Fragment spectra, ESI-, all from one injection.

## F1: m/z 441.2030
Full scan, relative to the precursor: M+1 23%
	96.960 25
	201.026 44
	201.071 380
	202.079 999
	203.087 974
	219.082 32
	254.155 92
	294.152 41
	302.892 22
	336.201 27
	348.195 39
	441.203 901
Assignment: Ion C24H29N2O6-; neutral C24H30N2O6, RDBE 11; structure open. Retention 3.2 min. Collision energy 40.

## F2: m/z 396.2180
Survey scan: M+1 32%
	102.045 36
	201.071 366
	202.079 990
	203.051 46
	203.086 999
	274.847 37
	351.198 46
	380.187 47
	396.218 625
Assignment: C24H30NO4- fits the precursor and fragments; [M-H]- of C24H31NO4. Structure not assigned. Retention 3.2 min. Collision energy 40.

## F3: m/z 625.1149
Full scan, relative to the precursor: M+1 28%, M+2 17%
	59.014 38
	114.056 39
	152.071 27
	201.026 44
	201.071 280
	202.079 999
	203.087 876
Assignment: Unknown. Retention 3.2 min. Collision energy 40.

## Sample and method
Acquired on: Thermo Orbitrap Exploris 120
Preparation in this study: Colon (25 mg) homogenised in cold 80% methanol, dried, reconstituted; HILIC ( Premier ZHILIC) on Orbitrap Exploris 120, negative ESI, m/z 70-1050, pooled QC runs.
Run type: pooled QC
Sample: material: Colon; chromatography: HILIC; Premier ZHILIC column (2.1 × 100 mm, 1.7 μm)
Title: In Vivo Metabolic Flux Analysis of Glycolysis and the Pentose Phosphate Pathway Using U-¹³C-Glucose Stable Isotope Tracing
